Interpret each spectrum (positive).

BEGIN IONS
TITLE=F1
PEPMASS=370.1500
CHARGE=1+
370.148 100 C17H24NO8+ precursor
335.112 85 C17H19O7+
353.123 77 C17H21O8+
338.123 58 C16H20NO7+
352.139 55
335.148 53
307.117 44 C16H19O6+
289.107 37 C16H17O5+
320.113 36 C16H18NO6+
317.138 34
292.118 34 C15H18NO5+
353.160 34
317.102 32 C17H17O6+
310.128 29 C15H20NO6+
261.112 27 C15H17O4+
289.143 26
278.102 24 C14H16NO5+
334.130 22
272.200 21
324.144 20 C16H22NO6+
166.086 19 C9H12NO2+
274.108 19 C15H16NO4+
203.106 18 C13H15O2+
231.101 18 C14H15O3+
264.123 17 C14H18NO4+
306.134 17
271.132 17
243.101 17 C15H15O3+
END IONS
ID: Ion formula C17H24NO8+; adduct and structure open. (p = 0.99). It comes off at 4.1 min.

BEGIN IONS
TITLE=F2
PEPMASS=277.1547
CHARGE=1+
277.154 100 C15H21N2O3+ precursor
232.133 95 C14H18NO2+
190.122 25 C12H16NO+
104.052 23
217.085 23 C13H13O3+
231.101 19 C14H15O3+
189.091 16 C12H13O2+
203.106 14 C13H15O2+
161.096 14 C11H13O+
259.144 13 C15H19N2O2+
143.085 13 C11H11+
146.117 13 C7H16NO2+
189.127 13 C13H17O+
171.080 13 C12H11O+
175.075 13 C11H11O2+
147.116 12 C11H15+
157.101 12 C12H13+
147.080 12 C10H11O+
56.049 12 C3H6N+
259.096 12
161.132 11 C12H17+
204.138 11 C13H18NO+
119.085 11 C9H11+
203.070 11 C12H11O3+
86.096 10 C5H12N+
185.096 10 C13H13O+
217.122 10 C14H17O2+
159.080 10 C11H11O+
END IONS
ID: Ion formula C15H21N2O3+; adduct and structure open. (p = 0.98). It comes off at 4.1 min.

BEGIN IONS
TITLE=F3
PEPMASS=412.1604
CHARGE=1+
412.159 100 C19H26NO9+ precursor
377.123 84 C19H21O8+
395.134 80 C19H23O9+
394.150 60 C19H24NO8+
380.134 42 C18H22NO8+
349.128 42 C18H21O7+
377.159 39
362.124 35 C18H20NO7+
395.170 35
331.117 32 C18H19O6+
334.129 32 C17H20NO6+
359.112 31 C19H19O7+
359.149 27
155.070 23 C8H11O3+
331.154 22
376.140 21
313.143 19
317.102 18 C17H17O6+
303.123 18 C17H19O5+
352.140 17
299.092 17 C17H15O5+
345.096 17 C18H17O7+
320.113 17 C16H18NO6+
334.093 17
289.107 15 C16H17O5+
316.118 15
313.107 15 C18H17O5+
366.155 14 C18H24NO7+
END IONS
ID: Best ion formula, uncertain: C19H26NO9+. (p = 0.76). It comes off at 4.1 min.

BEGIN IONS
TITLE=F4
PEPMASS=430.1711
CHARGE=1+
395.133 100 C19H23O9+
413.143 46 C19H25O10+
377.123 45 C19H21O8+
349.128 44 C18H21O7+
367.138 42 C18H23O8+
335.112 31 C17H19O7+
395.169 23
381.117 22 C18H21O9+
363.107 22 C18H19O8+
331.117 22 C18H19O6+
377.158 20
317.102 18 C17H17O6+
289.107 17 C16H17O5+
395.097 16
303.122 15 C17H19O5+
353.122 15 C17H21O8+
271.096 15 C16H15O4+
359.112 15 C19H19O7+
367.102 13 C17H19O9+
321.097 12 C16H17O7+
261.112 12 C15H17O4+
243.102 12
413.178 11
303.086 11 C16H15O6+
331.154 11
117.054 11 C5H9O3+
217.085 10 C13H13O3+
257.080 10
END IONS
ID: Likely formula C19H24O10 ([M+NH4]+, ion C19H28NO10+). (p = 0.96). It comes off at 4.1 min.

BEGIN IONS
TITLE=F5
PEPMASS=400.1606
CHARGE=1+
365.123 100 C18H21O8+
383.133 81 C18H23O9+
337.128 46 C17H21O7+
347.112 43 C18H19O7+
319.117 40 C17H19O6+
351.103 39
365.159 38
400.156 37 C18H26NO9+ precursor
368.134 34 C17H22NO8+
347.149 30
382.150 29 C18H24NO8+
350.123 26 C17H20NO7+
305.102 25 C16H17O6+
301.107 22 C17H17O5+
333.095 21 C17H17O7+
291.123 20 C16H19O5+
323.112 19 C16H19O7+
259.096 18 C15H15O4+
287.091 18 C16H15O5+
273.112 18 C16H17O4+
383.168 16
319.154 15
277.107 15 C15H17O5+
245.117 14 C15H17O3+
255.099 14
301.143 13
245.080 12
227.104 12
END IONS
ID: Ion formula C18H26NO9+; adduct and structure open. (p = 1.00). It comes off at 4.2 min.

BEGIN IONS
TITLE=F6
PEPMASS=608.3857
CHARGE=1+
89.059 100 C4H9O2+ (piece *CCOCCO)
133.086 78 C6H13O3+ (piece *CCOCCOCCO)
592.362 51
177.112 25 C8H17O4+ (piece *CCOCCOCCOCCO)
134.089 19
178.115 14
90.063 13
87.044 9 C4H7O2+
131.070 6 C6H11O3+
113.060 5 C6H9O2+
577.206 4
163.075 4 C10H11O2+
591.182 4
591.218 4
221.137 4
175.096 4
319.170 4
381.787 3
160.979 3
139.075 3
464.727 3
213.238 3
123.991 3
460.005 3
111.044 3
END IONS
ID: Best structure, with high confidence: HO-PEG13-OH, OCCOCCOCCOCCOCCOCCOCCOCCOCCOCCOCCOCCOCCO (C26H54O14, [M+NH4]+). Class: Organooxygen compounds. (p = 0.93). It comes off at 4.2 min.
Possible structures for C26H54O14 [M+NH4]+ (probability): HO-PEG13-OH, OCCOCCOCCOCCOCCOCCOCCOCCOCCOCCOCCOCCOCCO (0.93); not listed (0.07)

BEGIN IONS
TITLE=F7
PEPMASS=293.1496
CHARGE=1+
293.150 100 C15H21N2O4+ precursor
187.075 26 C12H11O2+
276.123 25 C15H18NO4+
233.080 24 C13H13O4+
159.080 24 C11H11O+
275.139 22 C15H19N2O3+
130.065 21 C9H8N+
247.096 21 C14H15O4+
205.086 21 C12H13O3+
173.096 20 C12H13O+
215.070 20 C13H11O3+
233.117 19 C14H17O3+
248.128 19 C14H18NO3+
233.129 18 C13H17N2O2+
187.111 17 C13H15O+
201.091 17 C13H13O2+
219.101 16 C13H15O3+
275.091 15
229.085 15 C14H13O3+
247.132 15
145.101 15 C11H13+
215.106 14 C14H15O2+
131.085 14 C10H11+
261.123 14 C14H17N2O3+
105.070 13 C8H9+
145.065 13 C10H9O+
229.122 13
147.080 12 C10H11O+
END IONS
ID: Ion formula C15H21N2O4+; adduct and structure open. (p = 0.96). It comes off at 4.2 min.
Possible structures for C15H20N2O4 [M+H]+ (probability): Epiderstatin, CC1CC(C)C(O)=NC1=CC(=O)CC1CC(=O)N=C(O)C1 (0.08); Bripiodionen, CC(C)C1OC(=C2C(=O)C(CC(N)=O)N=C2O)C=CC1C (0.07); not listed (0.85)

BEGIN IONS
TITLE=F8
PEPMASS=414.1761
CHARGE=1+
379.139 100 C19H23O8+
397.149 63 C19H25O9+
361.128 55 C19H21O7+
333.133 49 C18H21O6+
379.103 35
351.143 34 C18H23O7+
301.107 29 C17H17O5+
397.113 28
351.107 27 C17H19O8+
379.174 25
347.113 25 C18H19O7+
315.122 25 C18H19O5+
319.117 24 C17H19O6+
365.123 21 C18H21O8+
273.112 20 C16H17O4+
333.169 20
364.139 19 C18H22NO7+
337.128 16 C17H21O7+
287.128 16 C17H19O4+
396.164 16 C19H26NO8+
231.101 15 C14H15O3+
259.096 15
243.102 15
305.102 15 C16H17O6+
305.138 14 C17H21O5+
333.097 14
361.164 13
245.117 13 C15H17O3+
END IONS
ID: Ion formula C19H28NO9+; adduct and structure open. (p = 1.00). It comes off at 4.2 min.

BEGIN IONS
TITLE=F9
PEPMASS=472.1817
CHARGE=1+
437.144 100 C21H25O10+
419.133 50 C21H23O9+
391.139 42 C20H23O8+
437.180 37
455.154 36 C21H27O11+
377.123 36 C19H21O8+
409.149 36 C20H25O9+
359.112 32 C19H19O7+
405.118 28 C20H21O9+
437.108 28
419.169 27
423.129 24 C20H23O10+
373.128 19 C20H21O7+
331.118 17 C18H19O6+
345.133 16 C19H21O6+
391.102 15 C19H19O9+
313.107 15 C18H17O5+
401.123 14 C21H21O8+
454.194 14
387.107 13 C20H19O8+
409.113 13 C19H21O10+
355.118 13 C20H19O6+
313.143 13 C19H21O4+
335.112 13 C17H19O7+
440.152 13
363.108 13 C18H19O8+
419.098 13
455.117 13
END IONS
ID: Ion formula C21H30NO11+; adduct and structure open. (p = 1.00). It comes off at 4.2 min.

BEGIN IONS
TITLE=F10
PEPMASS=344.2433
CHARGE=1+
102.091 100 C5H12NO+
344.242 60 C18H34NO5+ precursor
123.116 19 C9H15+
101.023 6 C4H5O3+
81.069 6 C6H9+
62.060 5 C2H8NO+
128.107 5 C7H14NO+
184.169 3
84.080 3
119.033 2
161.080 2
END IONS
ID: Likely formula C18H33NO5 ([M+H]+, ion C18H34NO5+). (p = 0.98). It comes off at 4.3 min.
Possible structures for C18H33NO5 [M+H]+ (probability): CCCOC(=O)CCC(=O)OC1CC(C)(C)N(CCO)C(C)(C)C1 (in silico) (0.07); CC(C)OC(=O)CCC(=O)OC1CC(C)(C)N(CCO)C(C)(C)C1 (in silico) (0.04); not listed (0.89)

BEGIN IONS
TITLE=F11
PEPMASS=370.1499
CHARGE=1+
370.148 100 C17H24NO8+ precursor
335.112 74 C17H19O7+
353.123 65 C17H21O8+
338.123 56 C16H20NO7+
335.149 51
352.139 48
307.117 45 C16H19O6+
317.138 36
353.159 36
289.143 35
289.107 33 C16H17O5+
310.128 33 C15H20NO6+
292.118 31 C15H18NO5+
320.113 28 C16H18NO6+
317.102 26 C17H17O6+
275.091 23 C15H15O5+
159.065 20 C7H11O4+
324.144 20 C16H22NO6+
261.112 20 C15H17O4+
229.086 19 C14H13O3+
278.102 19 C14H16NO5+
243.101 18 C15H15O3+
296.112 18 C14H18NO6+
352.175 17
274.107 17 C15H16NO4+
307.154 17
321.097 17 C16H17O7+
189.091 16 C12H13O2+
END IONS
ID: Ion formula C17H24NO8+; adduct and structure open. (p = 0.99). It comes off at 4.3 min.

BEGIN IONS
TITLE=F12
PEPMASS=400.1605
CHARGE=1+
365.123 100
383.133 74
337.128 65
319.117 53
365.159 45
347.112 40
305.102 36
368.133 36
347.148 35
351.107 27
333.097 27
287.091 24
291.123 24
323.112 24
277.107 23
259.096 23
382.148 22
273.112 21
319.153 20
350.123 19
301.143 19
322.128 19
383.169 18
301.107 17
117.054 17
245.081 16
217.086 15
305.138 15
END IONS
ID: No annotation. It comes off at 4.3 min.

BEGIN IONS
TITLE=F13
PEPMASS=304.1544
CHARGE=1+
182.117 100 C10H16NO2+ (piece *C1CC2CCC(C1C(=O)OC)N2C)
304.154 59 C17H22NO4+ precursor
82.065 13 C5H8N+
105.033 9 C7H5O+ benzoyl
150.091 7 C9H12NO+
108.081 3 C7H10N+
119.049 3 C8H7O+
122.096 2 C8H12N+
91.054 1 C7H7+
272.128 1 C16H18NO3+
END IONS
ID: [M+H]+ of Cocaine (C17H21NO4); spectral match. COC(=O)C1C(OC(=O)c2ccccc2)CC2CCC1N2C. Compound class: Benzenoids / Benzene and substituted derivatives. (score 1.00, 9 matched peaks). It comes off at 4.3 min.

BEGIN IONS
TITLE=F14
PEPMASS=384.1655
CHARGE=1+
349.128 100 C18H21O7+
367.138 79 C18H23O8+
384.163 76 C18H26NO8+ precursor
321.133 52 C17H21O6+
331.117 42 C18H19O6+
303.122 39 C17H19O5+
352.139 38 C17H22NO7+
366.119 34
366.154 32 C18H24NO7+
289.107 22 C16H17O5+
306.133 22 C16H20NO5+
352.103 22
367.175 20
349.165 20
275.127 19 C16H19O4+
349.091 18
334.128 18 C17H20NO6+
331.154 18
285.112 18 C17H17O4+
292.118 18 C15H18NO5+
243.101 17 C15H15O3+
324.144 17 C16H22NO6+
306.097 17 C15H16NO6+
215.106 17 C14H15O2+
307.117 17 C16H19O6+
261.112 17 C15H17O4+
246.113 16 C14H16NO3+
257.117 16 C16H17O3+
END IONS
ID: Ion formula C18H26NO8+; adduct and structure open. (p = 1.00). It comes off at 4.3 min.

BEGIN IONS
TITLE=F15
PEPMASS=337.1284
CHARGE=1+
259.096 100 C15H15O4+
231.101 96 C14H15O3+
291.122 87 C16H19O5+
273.112 82 C16H17O4+
277.119 80
217.086 80 C13H13O3+
213.091 79 C14H13O2+
277.107 77 C15H17O5+
319.131 72
203.106 67 C13H15O2+
319.116 65 C17H19O6+
245.117 64 C15H17O3+
189.091 61 C12H13O2+
175.075 60 C11H11O2+
199.075 53 C13H11O2+
185.096 53 C13H13O+
305.149 53
161.096 53 C11H13O+
159.080 52 C11H11O+
305.114 49
163.075 49 C10H11O2+
201.091 48 C13H13O2+
245.080 48 C14H13O4+
187.075 48 C12H11O2+
145.101 47 C11H13+
171.080 46 C12H11O+
203.070 46 C12H11O3+
217.122 46 C14H17O2+
END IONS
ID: Ion formula C17H21O7+; adduct and structure open. (p = 0.99). It comes off at 4.4 min.

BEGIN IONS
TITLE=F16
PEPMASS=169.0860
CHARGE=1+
55.018 100 C3H3O+
109.065 90 C7H9O+
79.054 64 C6H7+
123.080 35 C8H11O+
151.075 33 C9H11O2+
81.070 32 C6H9+
105.070 27 C8H9+
95.085 22 C7H11+
95.049 19 C6H7O+
107.049 19 C7H7O+
133.065 16 C9H9O+
91.054 13 C7H7+
67.054 11 C5H7+
154.077 11
141.070 10
169.086 10 C9H13O3+ precursor
137.059 10 C8H9O2+
81.033 8 C5H5O+
109.028 7 C6H5O2+
127.075 7 C7H11O2+
53.038 5 C4H5+
93.070 4 C7H9+
115.054 4
153.070 3
123.044 3
85.028 3
55.054 3
69.070 3
END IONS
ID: Ion formula C9H13O3+; adduct and structure open. (p = 1.00). It comes off at 4.4 min.

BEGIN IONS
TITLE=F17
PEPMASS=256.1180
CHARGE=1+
182.081 100 C9H12NO3+
199.135 65
256.118 36 C12H18NO5+ precursor
108.044 33 C6H6NO+
196.097 33 C10H14NO3+
69.070 31 C5H9+
224.091 29 C11H14NO4+
150.055 28 C8H8NO2+
164.070 21 C9H10NO2+
198.127 21
120.065 19 C4H10NO3+
122.060 18 C7H8NO+
154.086 16 C8H12NO2+
136.075 13 C8H10NO+
192.065 11 C10H10NO3+
102.055 9 C4H8NO2+
124.075 9 C7H10NO+
188.128 8
83.049 8 C5H7O+
184.112 7
155.070 6 C8H11O3+
165.054 6 C9H9O3+
192.110 6
93.070 6 C7H9+
150.091 6 C9H12NO+
206.081 6 C11H12NO3+
220.105 6
238.107 5 C12H16NO4+
END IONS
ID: Ion formula C12H18NO5+; adduct and structure open. (p = 1.00). It comes off at 4.4 min.

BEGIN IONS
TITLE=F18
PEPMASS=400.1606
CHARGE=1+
365.123 100 C18H21O8+
383.134 59 C18H23O9+
319.117 55 C17H19O6+
365.159 50
337.128 49 C17H21O7+
347.113 39 C18H19O7+
400.158 34 C18H26NO9+ precursor
305.102 32 C16H17O6+
368.133 31 C17H22NO8+
347.149 30
319.154 27
383.169 25
323.112 24 C16H19O7+
287.091 24 C16H15O5+
351.108 23 C17H19O8+
259.096 22 C15H15O4+
291.122 21 C16H19O5+
277.107 20 C15H17O5+
382.149 20 C18H24NO8+
350.124 20
322.129 19 C16H20NO6+
273.112 18 C16H17O4+
301.143 18
301.107 17 C17H17O5+
333.097 17 C17H17O7+
337.164 15
217.086 15 C13H13O3+
215.106 14 C14H15O2+
END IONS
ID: Ion formula C18H26NO9+; adduct and structure open. (p = 1.00). It comes off at 4.4 min.

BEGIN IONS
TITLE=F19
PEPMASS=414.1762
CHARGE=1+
379.139 100 C19H23O8+
397.149 76 C19H25O9+
333.133 52 C18H21O6+
361.128 50 C19H21O7+
414.172 44 C19H28NO9+ precursor
351.144 39 C18H23O7+
379.103 34
319.117 32 C17H19O6+
347.112 29 C18H19O7+
351.107 25 C17H19O8+
365.123 25 C18H21O8+
273.112 25 C16H17O4+
397.113 24
301.107 22 C17H17O5+
287.127 21 C17H19O4+
379.174 21
315.122 19 C18H19O5+
305.102 17 C16H17O6+
361.164 17
382.149 16 C18H24NO8+
337.128 15 C17H21O7+
333.096 15 C17H17O7+
382.114 14
329.102 14 C18H17O6+
291.122 14 C16H19O5+
305.139 13 C17H21O5+
343.118 13 C19H19O6+
259.096 13
END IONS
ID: Ion formula C19H28NO9+; adduct and structure open. (p = 1.00). It comes off at 4.4 min.

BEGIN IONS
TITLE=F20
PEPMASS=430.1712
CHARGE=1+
395.133 100 C19H23O9+
413.143 47 C19H25O10+
377.123 46 C19H21O8+
349.128 43 C18H21O7+
367.138 42 C18H23O8+
363.107 35 C18H19O8+
395.169 31
335.112 30 C17H19O7+
317.102 28 C17H17O6+
381.118 28 C18H21O9+
331.117 26 C18H19O6+
377.159 25
289.107 21 C16H17O5+
345.097 18 C18H17O7+
413.179 17
307.117 16 C16H19O6+
353.123 16 C17H21O8+
303.123 16 C17H19O5+
321.133 15 C17H21O6+
359.148 14
395.097 13
303.086 13 C16H15O6+
321.097 13 C16H17O7+
275.091 13
367.103 12 C17H19O9+
349.165 12
271.096 12 C16H15O4+
331.154 12
END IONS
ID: Likely formula C19H24O10 ([M+NH4]+, ion C19H28NO10+). (p = 0.98). It comes off at 4.4 min.

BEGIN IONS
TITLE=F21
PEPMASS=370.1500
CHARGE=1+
335.112 100 C17H19O7+
370.149 99 C17H24NO8+ precursor
353.123 91 C17H21O8+
335.149 66
338.123 64 C16H20NO7+
353.159 55
307.117 52 C16H19O6+
352.139 51 C17H22NO7+
289.107 42 C16H17O5+
292.118 36
317.138 36
310.129 35 C15H20NO6+
320.113 32 C16H18NO6+
317.102 31 C17H17O6+
289.143 31
247.096 27 C14H15O4+
274.108 24 C15H16NO4+
261.112 23 C15H17O4+
275.091 22 C15H15O5+
307.154 22
201.091 21 C13H13O2+
293.101 20 C15H17O6+
275.128 20 C16H19O4+
296.113 20 C14H18NO6+
324.144 20 C16H22NO6+
321.097 20 C16H17O7+
271.132 19
334.130 19
END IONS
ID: Ion formula C17H24NO8+; adduct and structure open. (p = 0.99). It comes off at 4.4 min.

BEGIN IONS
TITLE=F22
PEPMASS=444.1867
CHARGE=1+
409.149 100 C20H25O9+
391.139 67 C20H23O8+
427.159 58 C20H27O10+
409.113 52
363.144 52 C19H23O7+
381.155 37 C19H25O8+
377.123 34 C19H21O8+
349.128 31 C18H21O7+
395.134 31 C19H23O9+
427.123 31
331.118 27 C18H19O6+
381.118 26 C18H21O9+
345.134 26 C19H21O6+
317.102 26 C17H17O6+
363.107 25 C18H19O8+
359.112 23 C19H19O7+
285.112 21 C17H17O4+
373.128 20 C20H21O7+
349.092 19 C17H17O8+
303.123 19 C17H19O5+
409.184 18
377.087 18
426.166 18
395.097 18
317.138 18 C18H21O5+
345.097 17 C18H17O7+
313.107 16 C18H17O5+
117.054 16 C5H9O3+
END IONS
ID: Likely formula C20H26O10 ([M+NH4]+, ion C20H30NO10+). (p = 0.97). It comes off at 4.4 min.

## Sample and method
MS platform: Orbitrap Fusion Lumos
Preparation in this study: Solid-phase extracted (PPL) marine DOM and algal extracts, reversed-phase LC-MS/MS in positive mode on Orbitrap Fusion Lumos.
Study design: Interlaboratory comparison of LC-MS analysis of marine dissolved organic matter and algal (Synechococcus) extracts. Samples are algal extract (A), marine DOM matrix (M) and mixtures of the two at different ratios, run in replicates alongside blanks and a QC mix.
Material: marine dissolved organic matter
Method: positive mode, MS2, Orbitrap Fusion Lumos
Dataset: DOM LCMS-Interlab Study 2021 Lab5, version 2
